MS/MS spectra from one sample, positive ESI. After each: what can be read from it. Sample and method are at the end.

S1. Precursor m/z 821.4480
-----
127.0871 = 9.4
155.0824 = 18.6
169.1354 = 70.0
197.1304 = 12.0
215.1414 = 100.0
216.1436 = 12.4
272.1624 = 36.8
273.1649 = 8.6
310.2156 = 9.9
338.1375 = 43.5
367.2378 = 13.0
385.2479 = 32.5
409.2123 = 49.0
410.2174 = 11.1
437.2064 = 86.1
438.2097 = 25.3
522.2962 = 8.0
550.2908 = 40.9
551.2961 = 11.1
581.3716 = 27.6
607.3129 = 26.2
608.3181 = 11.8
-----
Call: Ion C38H61N8O12+, likely [M+H]+ of C38H60N8O12; structure open. Estimated probability 0.93. RT 3.8 min.
Fragment ions: 169.1354 C9H17N2O+; 155.0824 C7H11N2O2+; 127.0871 C6H11N2O+
Possible structures for C38H60N8O12 [M+H]+ (probability): CC(C)CC(NC(=O)C(NC(=O)C1CCCN1C(=O)C(CCC(=O)O)NC(=O)C1CCC(=O)N1)C(C)C)C(=O)NCC(=O)N1CCCC1C(=O)NC(C(=O)O)C(C)C (in silico), p=20%; something else, p=80%

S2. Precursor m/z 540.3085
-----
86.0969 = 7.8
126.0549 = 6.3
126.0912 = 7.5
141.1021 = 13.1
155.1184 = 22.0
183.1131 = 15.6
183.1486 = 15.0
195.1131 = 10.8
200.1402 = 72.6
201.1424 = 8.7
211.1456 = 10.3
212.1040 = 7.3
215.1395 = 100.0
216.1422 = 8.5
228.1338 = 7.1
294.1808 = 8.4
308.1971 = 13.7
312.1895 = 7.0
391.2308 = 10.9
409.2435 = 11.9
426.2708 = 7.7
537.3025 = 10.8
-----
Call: Unassigned. RT 3.6 min.

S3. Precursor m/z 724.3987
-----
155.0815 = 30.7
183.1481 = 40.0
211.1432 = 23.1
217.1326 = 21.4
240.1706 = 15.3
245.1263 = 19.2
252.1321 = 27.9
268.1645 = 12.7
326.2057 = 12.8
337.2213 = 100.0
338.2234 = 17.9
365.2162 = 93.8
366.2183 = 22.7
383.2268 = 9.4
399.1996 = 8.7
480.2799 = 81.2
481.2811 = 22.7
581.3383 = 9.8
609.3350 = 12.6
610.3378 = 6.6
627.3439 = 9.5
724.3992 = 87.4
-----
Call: Ion C37H54N7O8+, likely [M+H]+ of C37H53N7O8; structure open. Estimated probability 0.99. RT 3.9 min.
Fragment ions: 724.3992 precursor; 240.1706 C12H22N3O2+; 217.1326 C13H17N2O+; 211.1432 C11H19N2O2+; 155.0815 C7H11N2O2+
Possible structures for C37H53N7O8 [M+H]+ (probability): CCC(C)C(NC(=O)C1CCCN1C(=O)CNC(=O)C1CCCN1C(=O)C(Cc1ccccc1)NC(=O)C1CCCN1)C(=O)N1CCCC1C(=O)O (in silico), p=15%; CC(C)CC(NC(=O)C1CCCN1C(=O)CNC(=O)C1CCCN1C(=O)C(Cc1ccccc1)NC(=O)C1CCCN1)C(=O)N1CCCC1C(=O)O (in silico), p=3%; something else, p=82%

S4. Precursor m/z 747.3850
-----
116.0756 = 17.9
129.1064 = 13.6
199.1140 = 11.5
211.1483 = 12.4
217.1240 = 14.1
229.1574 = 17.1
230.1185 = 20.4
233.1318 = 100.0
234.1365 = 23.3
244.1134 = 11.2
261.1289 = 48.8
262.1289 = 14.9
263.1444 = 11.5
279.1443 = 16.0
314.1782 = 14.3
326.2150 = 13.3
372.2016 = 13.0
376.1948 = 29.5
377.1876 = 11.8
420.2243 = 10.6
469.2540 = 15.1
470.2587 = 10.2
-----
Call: No annotation. RT 4.4 min.

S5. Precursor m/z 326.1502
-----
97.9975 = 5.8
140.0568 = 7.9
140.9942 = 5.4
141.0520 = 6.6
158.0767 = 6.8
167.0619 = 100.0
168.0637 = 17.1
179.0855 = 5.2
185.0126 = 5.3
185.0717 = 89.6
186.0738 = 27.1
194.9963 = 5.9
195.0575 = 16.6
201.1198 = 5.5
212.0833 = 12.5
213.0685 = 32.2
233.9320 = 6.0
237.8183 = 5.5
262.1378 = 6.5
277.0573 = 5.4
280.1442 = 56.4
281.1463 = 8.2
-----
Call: Ion C18H20N3O3+, likely [M+H]+ of C18H19N3O3; structure open. Estimated probability 0.94. RT 6.1 min.
Fragment ions: 280.1442 C17H18N3O+ loss of CH2O2; 212.0833 C12H10N3O+; 195.0575 C12H7N2O+; 185.0717 C11H9N2O+; 179.0855 C14H11+; 167.0619 C11H7N2+
Possible structures for C18H19N3O3 [M+H]+ (probability): CC(C)CC(NC(=O)c1cc2c(cn1)[nH]c1ccccc12)C(=O)O, p=51%; CCC(C)C(NC(=O)c1cc2c(cn1)[nH]c1ccccc12)C(=O)O, p=7%; something else, p=42%

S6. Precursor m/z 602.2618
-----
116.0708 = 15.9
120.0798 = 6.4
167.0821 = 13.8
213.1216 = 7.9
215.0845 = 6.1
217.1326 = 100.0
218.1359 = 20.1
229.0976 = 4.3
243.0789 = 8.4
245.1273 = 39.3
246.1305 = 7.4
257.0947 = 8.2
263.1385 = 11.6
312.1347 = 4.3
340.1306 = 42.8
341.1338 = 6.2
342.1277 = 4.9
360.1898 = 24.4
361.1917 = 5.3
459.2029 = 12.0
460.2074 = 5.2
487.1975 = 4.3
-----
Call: Ion C29H40N5O7S+, likely [M+H]+ of C29H39N5O7S; structure open. Estimated probability 0.96. RT 4.0 min.
Fragment ions: 263.1385 C14H19N2O3+; 217.1326 C13H17N2O+; 167.0821 C8H11N2O2+; 120.0798 C8H10N+; 116.0708 C5H10NO2+
Possible structures for C29H39N5O7S [M+H]+ (probability): CSCCC(NC(=O)C1CCC(=O)N1)C(=O)N1CCCC1C(=O)NC(Cc1ccccc1)C(=O)N1CCCC1C(=O)O (in silico), p=22%; something else, p=78%

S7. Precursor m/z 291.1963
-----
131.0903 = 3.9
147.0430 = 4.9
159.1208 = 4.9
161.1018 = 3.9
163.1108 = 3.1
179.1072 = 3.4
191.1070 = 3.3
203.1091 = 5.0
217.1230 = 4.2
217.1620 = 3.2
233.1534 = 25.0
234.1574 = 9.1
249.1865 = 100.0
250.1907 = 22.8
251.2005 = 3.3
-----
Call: Composition C18H27O3+; not identified further. Estimated probability 1.00. RT 6.4 min.
Fragment ions: 249.1865 C16H25O2+ loss of C2H2O; 233.1534 C15H21O2+ loss of C3H6O; 217.1230 C14H17O2+ loss of C4H10O; 203.1091 C13H15O2+ loss of C5H12O; 147.0430 C9H7O2+
Possible structures (probability): COC(=O)CC(O)c1cc(C(C)(C)C)c(O)c(C(C)(C)C)c1 as [M+H-H2O]+, p=8%; 1-(3,5-ditert-butyl-4-hydroxyphenyl)butane-1,3-dione, CC(=O)CC(=O)c1cc(C(C)(C)C)c(O)c(C(C)(C)C)c1 as [M+H]+, p=5%; something else, p=87%

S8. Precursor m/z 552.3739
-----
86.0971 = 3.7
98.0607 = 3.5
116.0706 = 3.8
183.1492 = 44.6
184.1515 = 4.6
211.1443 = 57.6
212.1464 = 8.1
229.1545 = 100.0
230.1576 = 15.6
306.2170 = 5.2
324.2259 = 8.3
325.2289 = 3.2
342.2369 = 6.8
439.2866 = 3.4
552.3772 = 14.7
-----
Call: Ion C28H50N5O6+, likely [M+H]+ of C28H49N5O6; structure open. Likely class: Carboxylic acids and derivatives. Estimated probability 0.96. RT 4.0 min.
Fragment ions: 552.3772 precursor; 229.1545 C11H21N2O3+; 211.1443 C11H19N2O2+; 183.1492 C10H19N2O+
Possible structures for C28H49N5O6 [M+H]+ (probability): CC(C)CC(N)C(=O)N1CCCC1C(=O)NC(CC(C)C)C(=O)N1CCCC1C(=O)NC(CC(C)C)C(=O)O, p=33%; CCC(C)C(N)C(=O)N1CCCC1C(=O)NC(C(=O)N1CCCC1C(=O)NC(C(=O)O)C(C)CC)C(C)CC (in silico), p=10%; something else, p=57%

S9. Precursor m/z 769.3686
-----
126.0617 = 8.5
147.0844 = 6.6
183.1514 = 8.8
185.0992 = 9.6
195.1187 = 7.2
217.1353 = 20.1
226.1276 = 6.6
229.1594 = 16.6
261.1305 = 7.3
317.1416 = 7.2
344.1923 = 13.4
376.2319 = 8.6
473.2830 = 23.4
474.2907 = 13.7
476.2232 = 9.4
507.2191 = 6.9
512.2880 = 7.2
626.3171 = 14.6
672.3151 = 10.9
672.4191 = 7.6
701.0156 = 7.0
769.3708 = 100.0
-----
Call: No confident match or formula. RT 4.3 min.

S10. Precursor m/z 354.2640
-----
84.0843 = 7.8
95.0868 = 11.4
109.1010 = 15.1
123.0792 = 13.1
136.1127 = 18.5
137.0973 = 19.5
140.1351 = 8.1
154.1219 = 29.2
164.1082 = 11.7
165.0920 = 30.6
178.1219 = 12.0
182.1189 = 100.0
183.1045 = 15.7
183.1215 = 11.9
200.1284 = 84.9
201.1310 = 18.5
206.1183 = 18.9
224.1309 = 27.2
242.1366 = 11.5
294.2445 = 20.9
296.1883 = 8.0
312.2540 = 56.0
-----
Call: Composition C20H36NO4+; not identified further. Estimated probability 1.00. RT 6.7 min.
Fragment ions: 312.2540 C18H34NO3+ loss of C2H2O; 296.1883 C16H26NO4+ loss of C4H10; 294.2445 C18H32NO2+ loss of C2H4O2; 242.1366 C12H20NO4+; 224.1309 C12H18NO3+; 200.1284 C10H18NO3+; 182.1189 C10H16NO2+; 178.1219 C11H16NO+; 165.0920 C10H13O2+; 164.1082 C10H14NO+; 154.1219 C9H16NO+; 137.0973 C9H13O+; 136.1127 C9H14N+; 123.0792 C8H11O+; 109.1010 C8H13+; 95.0868 C7H11+

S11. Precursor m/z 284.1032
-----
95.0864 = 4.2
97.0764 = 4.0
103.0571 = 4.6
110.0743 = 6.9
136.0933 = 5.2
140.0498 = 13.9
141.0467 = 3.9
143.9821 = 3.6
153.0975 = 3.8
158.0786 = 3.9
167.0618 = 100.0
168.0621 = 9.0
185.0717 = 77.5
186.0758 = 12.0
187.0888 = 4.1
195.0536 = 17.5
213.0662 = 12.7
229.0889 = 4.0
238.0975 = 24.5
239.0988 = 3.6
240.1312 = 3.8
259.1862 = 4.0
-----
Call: Ion C15H14N3O3+, likely [M+H]+ of C15H13N3O3; structure open. Estimated probability 0.96. RT 5.0 min.
Fragment ions: 238.0975 C14H12N3O+ loss of CH2O2; 213.0662 C12H9N2O2+ loss of C3H5NO; 195.0536 C12H7N2O+ loss of C3H7NO2; 187.0888 C11H11N2O+ loss of C4H3NO2; 185.0717 C11H9N2O+ loss of C4H5NO2; 167.0618 C11H7N2+; 140.0498 C10H6N+; 97.0764 C5H9N2+
Possible structures for C15H13N3O3 [M+H]+ (probability): 2-(9H-pyrido[3,4-b]indole-3-carbonylamino)propanoic acid, CC(NC(=O)c1cc2c(cn1)[nH]c1ccccc12)C(=O)O, p=51%; CC(NC(=O)c1nccc2c1[nH]c1ccccc12)C(=O)O (in silico), p=8%; something else, p=41%

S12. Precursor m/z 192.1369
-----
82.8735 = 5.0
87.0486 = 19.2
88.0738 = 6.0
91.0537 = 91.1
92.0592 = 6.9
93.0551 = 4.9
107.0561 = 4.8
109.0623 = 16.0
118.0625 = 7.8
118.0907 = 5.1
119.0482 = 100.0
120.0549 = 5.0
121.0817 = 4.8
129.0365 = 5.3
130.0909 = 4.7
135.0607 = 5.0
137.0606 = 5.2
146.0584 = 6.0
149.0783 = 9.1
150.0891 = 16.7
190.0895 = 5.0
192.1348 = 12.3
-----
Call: Composition C12H18NO+; not identified further. Estimated probability 0.98. RT 4.8 min.
Fragment ions: 119.0482 C8H7O+ loss of C4H11N; 91.0537 C7H7+

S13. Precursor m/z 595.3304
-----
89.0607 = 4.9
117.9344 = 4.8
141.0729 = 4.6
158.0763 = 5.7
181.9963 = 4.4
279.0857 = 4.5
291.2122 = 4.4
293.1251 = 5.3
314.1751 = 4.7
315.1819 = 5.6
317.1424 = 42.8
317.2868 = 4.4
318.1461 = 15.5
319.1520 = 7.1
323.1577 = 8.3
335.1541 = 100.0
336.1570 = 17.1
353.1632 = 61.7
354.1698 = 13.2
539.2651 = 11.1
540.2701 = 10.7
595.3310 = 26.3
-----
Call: Unknown. RT 6.3 min.

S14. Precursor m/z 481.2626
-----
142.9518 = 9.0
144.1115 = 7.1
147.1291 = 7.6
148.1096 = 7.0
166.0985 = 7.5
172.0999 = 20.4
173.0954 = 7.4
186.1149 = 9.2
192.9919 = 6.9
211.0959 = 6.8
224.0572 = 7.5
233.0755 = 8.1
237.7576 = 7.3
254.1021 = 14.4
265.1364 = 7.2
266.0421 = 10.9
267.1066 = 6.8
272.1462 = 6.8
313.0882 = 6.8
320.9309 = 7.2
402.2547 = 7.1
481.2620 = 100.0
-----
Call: Unassigned. RT 6.1 min.

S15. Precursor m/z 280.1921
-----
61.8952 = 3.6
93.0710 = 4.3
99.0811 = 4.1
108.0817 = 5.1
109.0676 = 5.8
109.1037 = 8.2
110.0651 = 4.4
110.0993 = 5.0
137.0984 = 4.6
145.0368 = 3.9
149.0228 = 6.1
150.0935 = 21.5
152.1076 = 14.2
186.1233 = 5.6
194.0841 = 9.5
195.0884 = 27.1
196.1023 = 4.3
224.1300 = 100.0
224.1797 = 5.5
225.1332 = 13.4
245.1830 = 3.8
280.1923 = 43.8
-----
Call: Ion C16H26NO3+, likely [M+H]+ of C16H25NO3; structure open. Estimated probability 0.90. RT 6.6 min.
Fragment ions: 280.1923 precursor; 224.1300 C12H18NO3+ loss of C4H8; 152.1076 C9H14NO+; 149.0228 C8H5O3+; 108.0817 C7H10N+; 99.0811 C6H11O+; 93.0710 C7H9+

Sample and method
Source given for the study: environmental samples
Instrument: maXis
Preparation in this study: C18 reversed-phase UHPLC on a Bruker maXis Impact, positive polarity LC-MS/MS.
Material: bacterial isolate
Setting: cave
Project: Cave Bacteria Metabolic Profiling
Tags: Cave Bacteria
